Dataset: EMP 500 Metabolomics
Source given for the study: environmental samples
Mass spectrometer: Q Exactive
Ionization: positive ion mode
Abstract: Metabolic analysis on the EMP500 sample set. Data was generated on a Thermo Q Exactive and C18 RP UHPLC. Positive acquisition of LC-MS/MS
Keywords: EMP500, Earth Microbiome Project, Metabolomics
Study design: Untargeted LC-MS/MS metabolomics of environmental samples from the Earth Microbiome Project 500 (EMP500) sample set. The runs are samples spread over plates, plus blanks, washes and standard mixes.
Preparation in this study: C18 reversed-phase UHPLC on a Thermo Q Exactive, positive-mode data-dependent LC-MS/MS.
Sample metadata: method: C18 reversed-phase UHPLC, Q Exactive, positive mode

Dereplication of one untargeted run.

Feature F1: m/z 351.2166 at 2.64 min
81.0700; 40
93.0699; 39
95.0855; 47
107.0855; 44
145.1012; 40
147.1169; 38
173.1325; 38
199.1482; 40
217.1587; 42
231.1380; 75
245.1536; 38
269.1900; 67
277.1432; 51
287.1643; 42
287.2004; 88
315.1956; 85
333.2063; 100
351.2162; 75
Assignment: Likely formula C20H30O5 ([M+H]+, ion C20H31O5+). Confidence 0.92.
Peaks: m/z 351.2162 precursor; m/z 333.2063 C20H29O4+; m/z 315.1956 C20H27O3+; m/z 287.2004 C19H27O2+; m/z 287.1643 C18H23O3+; m/z 277.1432 C16H21O4+; m/z 269.1900 C19H25O+; m/z 245.1536 C16H21O2+; m/z 231.1380 C15H19O2+; m/z 217.1587 C15H21O+; m/z 199.1482 C15H19+; m/z 107.0855 C8H11+; m/z 95.0855 C7H11+; m/z 93.0699 C7H9+; m/z 81.0700 C6H9+

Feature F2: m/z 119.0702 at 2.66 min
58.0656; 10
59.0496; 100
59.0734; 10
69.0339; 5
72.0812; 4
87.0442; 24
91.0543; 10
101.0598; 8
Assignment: Likely formula C5H10O3 ([M+H]+, ion C5H11O3+). Confidence 1.00.
Candidates for C5H10O3 [M+H]+, with the chance of each: COC(=O)CC(C)O 0.19; 3-hydroxypentanoic acid, CCC(O)CC(=O)O 0.10; 3-methoxybutanoic acid, COC(C)CC(=O)O 0.05; something else 0.66
Peaks: m/z 101.0598 C5H9O2+; m/z 87.0442 C4H7O2+; m/z 69.0339 C4H5O+; m/z 59.0496 C3H7O+

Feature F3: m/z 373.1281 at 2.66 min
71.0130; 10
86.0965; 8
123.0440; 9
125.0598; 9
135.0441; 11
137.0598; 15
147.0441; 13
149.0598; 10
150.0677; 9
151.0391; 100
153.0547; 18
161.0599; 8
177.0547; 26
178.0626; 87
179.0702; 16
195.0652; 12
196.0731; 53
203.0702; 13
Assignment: Likely formula C20H20O7 ([M+H]+, ion C20H21O7+). Confidence 0.90.
Candidates for C20H20O7 [M+H]+, with the chance of each: COc1cc(C(=O)C(CO)Oc2ccc(C=CC=O)cc2OC)ccc1O (in silico) 0.18; something else 0.82
Peaks: m/z 203.0702 C12H11O3+; m/z 196.0731 C10H12O4+•; m/z 195.0652 C10H11O4+; m/z 179.0702 C10H11O3+; m/z 178.0626 C10H10O3+•; m/z 177.0547 C10H9O3+; m/z 161.0599 C10H9O2+; m/z 153.0547 C8H9O3+; m/z 151.0391 C8H7O3+; m/z 149.0598 C9H9O2+; m/z 147.0441 C9H7O2+; m/z 137.0598 C8H9O2+; m/z 135.0441 C8H7O2+; m/z 125.0598 C7H9O2+; m/z 123.0440 C7H7O2+; m/z 71.0130 C3H3O2+

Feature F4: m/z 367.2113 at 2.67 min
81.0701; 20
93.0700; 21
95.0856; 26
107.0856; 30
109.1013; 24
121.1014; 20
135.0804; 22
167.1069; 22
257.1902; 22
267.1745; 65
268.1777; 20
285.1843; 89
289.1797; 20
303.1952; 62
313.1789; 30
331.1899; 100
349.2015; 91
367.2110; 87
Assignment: Composition C20H31O6+; not identified further. Confidence 1.00.
Peaks: m/z 367.2110 precursor; m/z 349.2015 C20H29O5+; m/z 331.1899 C20H27O4+; m/z 313.1789 C20H25O3+; m/z 303.1952 C19H27O3+; m/z 289.1797 C18H25O3+; m/z 285.1843 C19H25O2+; m/z 267.1745 C19H23O+; m/z 257.1902 C18H25O+; m/z 167.1069 C10H15O2+; m/z 135.0804 C9H11O+; m/z 109.1013 C8H13+; m/z 107.0856 C8H11+; m/z 95.0856 C7H11+; m/z 93.0700 C7H9+; m/z 81.0701 C6H9+

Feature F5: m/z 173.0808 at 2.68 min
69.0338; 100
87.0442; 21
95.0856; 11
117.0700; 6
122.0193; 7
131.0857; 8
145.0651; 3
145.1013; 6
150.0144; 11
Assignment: Composition C8H13O4+; not identified further. Confidence 0.98.
Peaks: m/z 95.0856 C7H11+; m/z 87.0442 C4H7O2+; m/z 69.0338 C4H5O+

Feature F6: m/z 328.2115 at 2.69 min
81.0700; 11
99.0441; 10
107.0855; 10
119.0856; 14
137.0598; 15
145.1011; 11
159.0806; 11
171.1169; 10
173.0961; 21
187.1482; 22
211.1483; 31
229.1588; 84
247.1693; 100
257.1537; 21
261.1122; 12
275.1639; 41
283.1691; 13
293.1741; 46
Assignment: Likely formula C17H26O5 ([M+NH4]+, ion C17H30NO5+). Confidence 0.99.
Peaks: m/z 293.1741 C17H25O4+; m/z 275.1639 C17H23O3+; m/z 257.1537 C17H21O2+; m/z 247.1693 C16H23O2+; m/z 229.1588 C16H21O+; m/z 211.1483 C16H19+; m/z 187.1482 C14H19+; m/z 173.0961 C12H13O+; m/z 171.1169 C13H15+; m/z 159.0806 C11H11O+; m/z 137.0598 C8H9O2+; m/z 119.0856 C9H11+; m/z 107.0855 C8H11+; m/z 99.0441 C5H7O2+; m/z 81.0700 C6H9+

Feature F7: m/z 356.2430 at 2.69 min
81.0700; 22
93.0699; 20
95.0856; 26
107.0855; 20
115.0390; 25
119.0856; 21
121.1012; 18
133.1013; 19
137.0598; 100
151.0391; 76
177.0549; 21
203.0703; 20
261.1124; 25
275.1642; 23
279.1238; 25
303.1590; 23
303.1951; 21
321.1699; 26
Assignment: Likely formula C19H30O5 ([M+NH4]+, ion C19H34NO5+). Confidence 0.95.
Peaks: m/z 303.1951 C19H27O3+; m/z 275.1642 C17H23O3+; m/z 177.0549 C10H9O3+; m/z 151.0391 C8H7O3+; m/z 137.0598 C8H9O2+; m/z 119.0856 C9H11+; m/z 115.0390 C5H7O3+; m/z 107.0855 C8H11+; m/z 95.0856 C7H11+; m/z 93.0699 C7H9+; m/z 81.0700 C6H9+

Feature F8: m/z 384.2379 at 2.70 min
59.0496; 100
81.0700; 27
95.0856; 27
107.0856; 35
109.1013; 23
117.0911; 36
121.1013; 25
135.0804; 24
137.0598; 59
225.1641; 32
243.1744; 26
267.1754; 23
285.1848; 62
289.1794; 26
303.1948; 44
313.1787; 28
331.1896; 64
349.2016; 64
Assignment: Likely formula C20H30O6 ([M+NH4]+, ion C20H34NO6+). Confidence 0.93.
Peaks: m/z 349.2016 C20H29O5+; m/z 331.1896 C20H27O4+; m/z 313.1787 C20H25O3+; m/z 303.1948 C19H27O3+; m/z 289.1794 C18H25O3+; m/z 285.1848 C19H25O2+; m/z 267.1754 C19H23O+; m/z 243.1744 C17H23O+; m/z 225.1641 C17H21+; m/z 137.0598 C8H9O2+; m/z 135.0804 C9H11O+; m/z 117.0911 C6H13O2+; m/z 109.1013 C8H13+; m/z 107.0856 C8H11+; m/z 95.0856 C7H11+; m/z 81.0700 C6H9+; m/z 59.0496 C3H7O+

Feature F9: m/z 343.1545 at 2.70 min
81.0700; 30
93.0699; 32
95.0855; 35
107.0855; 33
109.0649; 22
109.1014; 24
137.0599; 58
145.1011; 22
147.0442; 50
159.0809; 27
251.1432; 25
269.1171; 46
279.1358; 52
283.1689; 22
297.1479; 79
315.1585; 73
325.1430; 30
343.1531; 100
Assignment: Composition C20H23O5+; not identified further. Confidence 1.00.
Peaks: m/z 343.1531 precursor; m/z 325.1430 C20H21O4+; m/z 315.1585 C19H23O4+; m/z 297.1479 C19H21O3+; m/z 269.1171 C17H17O3+; m/z 251.1432 C18H19O+; m/z 159.0809 C11H11O+; m/z 147.0442 C9H7O2+; m/z 137.0599 C8H9O2+; m/z 109.1014 C8H13+; m/z 109.0649 C7H9O+; m/z 107.0855 C8H11+; m/z 95.0855 C7H11+; m/z 93.0699 C7H9+; m/z 81.0700 C6H9+

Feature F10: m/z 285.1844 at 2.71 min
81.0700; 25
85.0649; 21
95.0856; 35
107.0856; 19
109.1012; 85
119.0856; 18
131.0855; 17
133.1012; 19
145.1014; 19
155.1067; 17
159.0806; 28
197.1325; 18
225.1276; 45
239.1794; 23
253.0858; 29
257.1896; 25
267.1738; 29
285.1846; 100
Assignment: Composition C19H25O2+; not identified further. Confidence 1.00. Co-elutes with F4, which gives this ion as a fragment: possibly formed in the source.
Peaks: m/z 285.1846 precursor; m/z 267.1738 C19H23O+; m/z 257.1896 C18H25O+; m/z 239.1794 C18H23+; m/z 225.1276 C16H17O+; m/z 197.1325 C15H17+; m/z 159.0806 C11H11O+; m/z 155.1067 C9H15O2+; m/z 119.0856 C9H11+; m/z 109.1012 C8H13+; m/z 107.0856 C8H11+; m/z 95.0856 C7H11+; m/z 85.0649 C5H9O+; m/z 81.0700 C6H9+

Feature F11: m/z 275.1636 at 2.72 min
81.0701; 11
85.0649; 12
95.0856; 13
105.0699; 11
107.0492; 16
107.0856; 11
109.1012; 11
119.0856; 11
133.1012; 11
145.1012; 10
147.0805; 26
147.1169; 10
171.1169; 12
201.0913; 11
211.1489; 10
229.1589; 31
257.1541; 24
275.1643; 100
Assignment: Composition C17H23O3+; not identified further. Confidence 1.00. Co-elutes with F6, which gives this ion as a fragment: possibly formed in the source.
Peaks: m/z 275.1643 precursor; m/z 257.1541 C17H21O2+; m/z 229.1589 C16H21O+; m/z 211.1489 C16H19+; m/z 201.0913 C13H13O2+; m/z 171.1169 C13H15+; m/z 147.0805 C10H11O+; m/z 119.0856 C9H11+; m/z 109.1012 C8H13+; m/z 107.0856 C8H11+; m/z 107.0492 C7H7O+; m/z 105.0699 C8H9+; m/z 95.0856 C7H11+; m/z 85.0649 C5H9O+; m/z 81.0701 C6H9+

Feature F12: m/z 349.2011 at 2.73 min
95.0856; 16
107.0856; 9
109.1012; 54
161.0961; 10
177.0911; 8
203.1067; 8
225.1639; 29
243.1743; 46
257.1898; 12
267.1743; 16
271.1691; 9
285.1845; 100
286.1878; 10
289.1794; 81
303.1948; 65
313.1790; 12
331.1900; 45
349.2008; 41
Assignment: Composition C20H29O5+; not identified further. Confidence 1.00. Possibly an in-source product of F8.
Peaks: m/z 349.2008 precursor; m/z 331.1900 C20H27O4+; m/z 313.1790 C20H25O3+; m/z 303.1948 C19H27O3+; m/z 289.1794 C18H25O3+; m/z 285.1845 C19H25O2+; m/z 271.1691 C18H23O2+; m/z 267.1743 C19H23O+; m/z 257.1898 C18H25O+; m/z 243.1743 C17H23O+; m/z 225.1639 C17H21+; m/z 203.1067 C13H15O2+; m/z 177.0911 C11H13O2+; m/z 161.0961 C11H13O+; m/z 109.1012 C8H13+; m/z 107.0856 C8H11+; m/z 95.0856 C7H11+

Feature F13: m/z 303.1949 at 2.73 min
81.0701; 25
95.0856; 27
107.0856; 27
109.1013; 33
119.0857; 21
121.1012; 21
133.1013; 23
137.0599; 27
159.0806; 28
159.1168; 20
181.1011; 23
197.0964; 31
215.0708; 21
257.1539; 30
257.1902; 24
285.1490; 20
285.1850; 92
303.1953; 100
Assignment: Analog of 3,8,12,16-tetramethyl-7,18-dioxatricyclo[13.3.0.06,8]octadeca-2,11,15-trien-17-one (CC1=CCCC2(C)OC2CCC(C)=CC2OC(=O)C(C)=C2CC1); mass difference -14.0157, -CH2. Ion C19H27O3+, neutral C19H26O3. Treat the relationship as a lead only. Co-elutes with F7, which gives this ion as a fragment: possibly formed in the source.
Peaks: m/z 303.1953 precursor; m/z 285.1850 C19H25O2+; m/z 257.1902 C18H25O+; m/z 159.0806 C11H11O+; m/z 119.0857 C9H11+; m/z 109.1013 C8H13+; m/z 107.0856 C8H11+; m/z 95.0856 C7H11+; m/z 81.0701 C6H9+

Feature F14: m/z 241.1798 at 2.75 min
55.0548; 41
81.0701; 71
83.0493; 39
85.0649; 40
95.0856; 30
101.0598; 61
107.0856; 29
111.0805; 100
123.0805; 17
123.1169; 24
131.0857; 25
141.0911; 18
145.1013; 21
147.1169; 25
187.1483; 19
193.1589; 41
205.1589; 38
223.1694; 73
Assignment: Composition C14H25O3+; not identified further. Confidence 0.99.
Peaks: m/z 223.1694 C14H23O2+; m/z 205.1589 C14H21O+; m/z 193.1589 C13H21O+; m/z 187.1483 C14H19+; m/z 141.0911 C8H13O2+; m/z 123.0805 C8H11O+; m/z 111.0805 C7H11O+; m/z 107.0856 C8H11+; m/z 101.0598 C5H9O2+; m/z 95.0856 C7H11+; m/z 85.0649 C5H9O+; m/z 83.0493 C5H7O+; m/z 81.0701 C6H9+; m/z 55.0548 C4H7+

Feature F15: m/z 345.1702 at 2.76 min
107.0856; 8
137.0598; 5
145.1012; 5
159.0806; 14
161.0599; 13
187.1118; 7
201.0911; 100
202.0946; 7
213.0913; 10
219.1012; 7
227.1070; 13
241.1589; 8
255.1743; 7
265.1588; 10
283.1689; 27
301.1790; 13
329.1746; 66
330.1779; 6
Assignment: Composition C20H25O5+; not identified further. Confidence 0.95.
Peaks: m/z 301.1790 C19H25O3+; m/z 283.1689 C19H23O2+; m/z 265.1588 C19H21O+; m/z 255.1743 C18H23O+; m/z 241.1589 C17H21O+; m/z 227.1070 C15H15O2+; m/z 219.1012 C13H15O3+; m/z 213.0913 C14H13O2+; m/z 201.0911 C13H13O2+; m/z 187.1118 C13H15O+; m/z 161.0599 C10H9O2+; m/z 159.0806 C11H11O+; m/z 137.0598 C8H9O2+; m/z 107.0856 C8H11+

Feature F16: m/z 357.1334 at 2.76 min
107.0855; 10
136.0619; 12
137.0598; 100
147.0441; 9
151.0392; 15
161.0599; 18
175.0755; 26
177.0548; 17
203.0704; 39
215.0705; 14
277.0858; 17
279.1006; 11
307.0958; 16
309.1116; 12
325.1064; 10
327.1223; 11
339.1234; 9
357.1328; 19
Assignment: Composition C20H21O6+; not identified further. Confidence 1.00.
Peaks: m/z 357.1328 precursor; m/z 339.1234 C20H19O5+; m/z 327.1223 C19H19O5+; m/z 325.1064 C19H17O5+; m/z 309.1116 C19H17O4+; m/z 307.0958 C19H15O4+; m/z 279.1006 C18H15O3+; m/z 277.0858 C18H13O3+; m/z 215.0705 C13H11O3+; m/z 203.0704 C12H11O3+; m/z 177.0548 C10H9O3+; m/z 175.0755 C11H11O2+; m/z 161.0599 C10H9O2+; m/z 151.0392 C8H7O3+; m/z 147.0441 C9H7O2+; m/z 137.0598 C8H9O2+; m/z 107.0855 C8H11+

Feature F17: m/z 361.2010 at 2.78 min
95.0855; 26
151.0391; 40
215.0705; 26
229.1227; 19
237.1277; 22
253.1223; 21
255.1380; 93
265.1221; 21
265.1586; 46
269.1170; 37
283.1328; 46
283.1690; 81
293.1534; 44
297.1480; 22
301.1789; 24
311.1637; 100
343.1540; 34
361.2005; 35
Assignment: Composition C21H29O5+; not identified further. Confidence 0.96.
Peaks: m/z 361.2005 precursor; m/z 311.1637 C20H23O3+; m/z 301.1789 C19H25O3+; m/z 297.1480 C19H21O3+; m/z 293.1534 C20H21O2+; m/z 283.1690 C19H23O2+; m/z 283.1328 C18H19O3+; m/z 265.1586 C19H21O+; m/z 265.1221 C18H17O2+; m/z 255.1380 C17H19O2+; m/z 229.1227 C15H17O2+; m/z 215.0705 C13H11O3+; m/z 151.0391 C8H7O3+; m/z 95.0855 C7H11+

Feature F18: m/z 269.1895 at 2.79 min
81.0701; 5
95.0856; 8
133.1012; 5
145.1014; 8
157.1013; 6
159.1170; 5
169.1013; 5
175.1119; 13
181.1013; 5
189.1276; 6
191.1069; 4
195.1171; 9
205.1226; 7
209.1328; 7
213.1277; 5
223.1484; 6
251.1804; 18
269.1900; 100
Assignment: Composition C19H25O+; not identified further. Confidence 1.00.
Peaks: m/z 269.1900 precursor; m/z 251.1804 C19H23+; m/z 223.1484 C17H19+; m/z 213.1277 C15H17O+; m/z 209.1328 C16H17+; m/z 195.1171 C15H15+; m/z 189.1276 C13H17O+; m/z 181.1013 C14H13+; m/z 175.1119 C12H15O+; m/z 169.1013 C13H13+; m/z 157.1013 C12H13+; m/z 95.0856 C7H11+; m/z 81.0701 C6H9+

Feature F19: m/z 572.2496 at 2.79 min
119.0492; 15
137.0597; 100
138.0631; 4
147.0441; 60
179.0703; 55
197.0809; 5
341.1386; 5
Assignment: Unassigned.

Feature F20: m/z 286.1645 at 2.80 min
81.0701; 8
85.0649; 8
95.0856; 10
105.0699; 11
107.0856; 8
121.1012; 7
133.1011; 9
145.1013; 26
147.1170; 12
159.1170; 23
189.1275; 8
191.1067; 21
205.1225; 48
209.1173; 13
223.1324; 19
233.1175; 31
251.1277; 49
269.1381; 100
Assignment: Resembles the [M+NH4]+ spectrum of Isolactarorufin (CC1(C)CC2C(C1)C(C)(O)C13CC1(COC3=O)C2O, m/z 284.1856); the precursor differs by +O -CH2. That gives C14H20O5 ([M+NH4]+). The formula is firmer than the structure.
Peaks: m/z 269.1381 C14H21O5+; m/z 251.1277 C14H19O4+; m/z 233.1175 C14H17O3+; m/z 223.1324 C13H19O3+; m/z 205.1225 C13H17O2+; m/z 191.1067 C12H15O2+; m/z 189.1275 C13H17O+; m/z 107.0856 C8H11+; m/z 105.0699 C8H9+; m/z 95.0856 C7H11+; m/z 81.0701 C6H9+

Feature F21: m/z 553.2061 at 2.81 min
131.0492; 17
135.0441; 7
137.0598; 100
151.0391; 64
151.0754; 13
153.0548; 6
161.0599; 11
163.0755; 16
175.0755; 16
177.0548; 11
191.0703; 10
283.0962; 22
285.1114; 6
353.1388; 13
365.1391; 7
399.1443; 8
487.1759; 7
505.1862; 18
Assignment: Likely formula C30H32O10 ([M+H]+, ion C30H33O10+). Confidence 0.93.
Peaks: m/z 505.1862 C29H29O8+; m/z 487.1759 C29H27O7+; m/z 399.1443 C22H23O7+; m/z 365.1391 C22H21O5+; m/z 353.1388 C21H21O5+; m/z 285.1114 C17H17O4+; m/z 283.0962 C17H15O4+; m/z 191.0703 C11H11O3+; m/z 177.0548 C10H9O3+; m/z 175.0755 C11H11O2+; m/z 163.0755 C10H11O2+; m/z 161.0599 C10H9O2+; m/z 153.0548 C8H9O3+; m/z 151.0754 C9H11O2+; m/z 151.0391 C8H7O3+; m/z 137.0598 C8H9O2+; m/z 135.0441 C8H7O2+; m/z 131.0492 C9H7O+

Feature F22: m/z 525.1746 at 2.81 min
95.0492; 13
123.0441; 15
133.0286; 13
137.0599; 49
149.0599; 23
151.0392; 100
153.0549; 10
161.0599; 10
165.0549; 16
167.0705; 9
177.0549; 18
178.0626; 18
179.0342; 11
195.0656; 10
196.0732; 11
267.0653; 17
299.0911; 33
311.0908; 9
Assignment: Composition C28H29O10+; not identified further. Confidence 0.97.
Peaks: m/z 311.0908 C18H15O5+; m/z 299.0911 C17H15O5+; m/z 267.0653 C16H11O4+; m/z 196.0732 C10H12O4+•; m/z 195.0656 C10H11O4+; m/z 179.0342 C9H7O4+; m/z 178.0626 C10H10O3+•; m/z 177.0549 C10H9O3+; m/z 167.0705 C9H11O3+; m/z 165.0549 C9H9O3+; m/z 161.0599 C10H9O2+; m/z 153.0549 C8H9O3+; m/z 151.0392 C8H7O3+; m/z 149.0599 C9H9O2+; m/z 137.0599 C8H9O2+; m/z 133.0286 C8H5O2+; m/z 123.0441 C7H7O2+; m/z 95.0492 C6H7O+

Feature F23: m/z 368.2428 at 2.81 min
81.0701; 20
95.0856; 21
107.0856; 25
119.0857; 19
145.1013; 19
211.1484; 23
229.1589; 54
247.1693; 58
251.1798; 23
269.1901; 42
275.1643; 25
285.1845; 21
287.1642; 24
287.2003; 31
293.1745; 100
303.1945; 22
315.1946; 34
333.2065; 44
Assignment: Composition C20H34NO5+; not identified further. Confidence 1.00.
Peaks: m/z 333.2065 C20H29O4+; m/z 315.1946 C20H27O3+; m/z 303.1945 C19H27O3+; m/z 293.1745 C17H25O4+; m/z 287.2003 C19H27O2+; m/z 287.1642 C18H23O3+; m/z 285.1845 C19H25O2+; m/z 275.1643 C17H23O3+; m/z 269.1901 C19H25O+; m/z 251.1798 C19H23+; m/z 247.1693 C16H23O2+; m/z 119.0857 C9H11+; m/z 107.0856 C8H11+; m/z 95.0856 C7H11+; m/z 81.0701 C6H9+

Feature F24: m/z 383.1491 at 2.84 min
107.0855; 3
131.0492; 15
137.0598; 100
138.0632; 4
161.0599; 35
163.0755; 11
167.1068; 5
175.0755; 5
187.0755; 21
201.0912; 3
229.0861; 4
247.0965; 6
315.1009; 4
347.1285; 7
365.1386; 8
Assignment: Composition C22H23O6+; not identified further. Confidence 1.00.
Peaks: m/z 365.1386 C22H21O5+; m/z 347.1285 C22H19O4+; m/z 247.0965 C14H15O4+; m/z 187.0755 C12H11O2+; m/z 175.0755 C11H11O2+; m/z 167.1068 C10H15O2+; m/z 163.0755 C10H11O2+; m/z 161.0599 C10H9O2+; m/z 137.0598 C8H9O2+; m/z 131.0492 C9H7O+

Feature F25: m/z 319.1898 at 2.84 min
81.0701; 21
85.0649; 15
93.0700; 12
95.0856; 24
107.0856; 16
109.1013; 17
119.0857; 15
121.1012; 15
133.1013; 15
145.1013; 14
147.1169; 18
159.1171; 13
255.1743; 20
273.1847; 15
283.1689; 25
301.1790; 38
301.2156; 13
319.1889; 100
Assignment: Level 3: related to the [M+H]+ ion of 3,8,12,16-tetramethyl-7,18-dioxatricyclo[13.3.0.06,8]octadeca-2,11,15-trien-17-one, CC1=CCCC2(C)OC2CCC(C)=CC2OC(=O)C(C)=C2CC1, with +O -CH2 (+1.9793 Da). Likely C19H26O4, observed as [M+H]+. The formula is firmer than the structure.
Peaks: m/z 319.1889 precursor; m/z 301.1790 C19H25O3+; m/z 283.1689 C19H23O2+; m/z 273.1847 C18H25O2+; m/z 255.1743 C18H23O+; m/z 119.0857 C9H11+; m/z 109.1013 C8H13+; m/z 107.0856 C8H11+; m/z 95.0856 C7H11+; m/z 93.0700 C7H9+; m/z 85.0649 C5H9O+; m/z 81.0701 C6H9+

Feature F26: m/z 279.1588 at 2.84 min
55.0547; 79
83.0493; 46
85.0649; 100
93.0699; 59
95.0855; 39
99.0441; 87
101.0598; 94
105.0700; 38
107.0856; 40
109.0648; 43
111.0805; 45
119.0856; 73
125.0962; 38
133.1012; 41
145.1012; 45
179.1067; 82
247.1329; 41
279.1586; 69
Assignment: Composition C16H23O4+; not identified further. Confidence 1.00.
Peaks: m/z 279.1586 precursor; m/z 247.1329 C15H19O3+; m/z 179.1067 C11H15O2+; m/z 125.0962 C8H13O+; m/z 119.0856 C9H11+; m/z 111.0805 C7H11O+; m/z 109.0648 C7H9O+; m/z 107.0856 C8H11+; m/z 105.0700 C8H9+; m/z 101.0598 C5H9O2+; m/z 99.0441 C5H7O2+; m/z 95.0855 C7H11+; m/z 93.0699 C7H9+; m/z 85.0649 C5H9O+; m/z 83.0493 C5H7O+; m/z 55.0547 C4H7+

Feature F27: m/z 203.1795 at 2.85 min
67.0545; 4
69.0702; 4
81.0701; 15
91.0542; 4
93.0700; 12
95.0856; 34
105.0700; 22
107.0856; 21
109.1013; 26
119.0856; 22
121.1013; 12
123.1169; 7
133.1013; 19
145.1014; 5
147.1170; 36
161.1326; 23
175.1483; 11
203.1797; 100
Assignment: Composition C15H23+; not identified further. Confidence 1.00.
Peaks: m/z 203.1797 precursor; m/z 175.1483 C13H19+; m/z 161.1326 C12H17+; m/z 119.0856 C9H11+; m/z 109.1013 C8H13+; m/z 107.0856 C8H11+; m/z 105.0700 C8H9+; m/z 95.0856 C7H11+; m/z 93.0700 C7H9+; m/z 91.0542 C7H7+; m/z 81.0701 C6H9+; m/z 69.0702 C5H9+; m/z 67.0545 C5H7+

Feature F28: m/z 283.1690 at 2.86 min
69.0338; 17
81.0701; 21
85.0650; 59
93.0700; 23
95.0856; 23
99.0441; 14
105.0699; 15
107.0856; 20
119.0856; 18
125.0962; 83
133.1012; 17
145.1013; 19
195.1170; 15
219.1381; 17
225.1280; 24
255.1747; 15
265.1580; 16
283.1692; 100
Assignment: Composition C19H23O2+; not identified further. Confidence 0.97. Co-elutes with F25, which gives this ion as a fragment: possibly formed in the source.
Peaks: m/z 283.1692 precursor; m/z 265.1580 C19H21O+; m/z 255.1747 C18H23O+; m/z 225.1280 C16H17O+; m/z 219.1381 C14H19O2+; m/z 195.1170 C15H15+; m/z 125.0962 C8H13O+; m/z 119.0856 C9H11+; m/z 107.0856 C8H11+; m/z 105.0699 C8H9+; m/z 99.0441 C5H7O2+; m/z 95.0856 C7H11+; m/z 93.0700 C7H9+; m/z 85.0650 C5H9O+; m/z 81.0701 C6H9+; m/z 69.0338 C4H5O+

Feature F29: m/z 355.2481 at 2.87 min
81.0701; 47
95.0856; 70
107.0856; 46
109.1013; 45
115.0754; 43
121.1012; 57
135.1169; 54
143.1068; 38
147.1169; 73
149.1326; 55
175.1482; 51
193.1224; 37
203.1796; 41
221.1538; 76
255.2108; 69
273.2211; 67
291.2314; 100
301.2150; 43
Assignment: Composition C20H35O5+; not identified further. Confidence 1.00.
Peaks: m/z 301.2150 C20H29O2+; m/z 291.2314 C19H31O2+; m/z 273.2211 C19H29O+; m/z 255.2108 C19H27+; m/z 221.1538 C14H21O2+; m/z 203.1796 C15H23+; m/z 193.1224 C12H17O2+; m/z 175.1482 C13H19+; m/z 149.1326 C11H17+; m/z 143.1068 C8H15O2+; m/z 115.0754 C6H11O2+; m/z 109.1013 C8H13+; m/z 107.0856 C8H11+; m/z 95.0856 C7H11+; m/z 81.0701 C6H9+
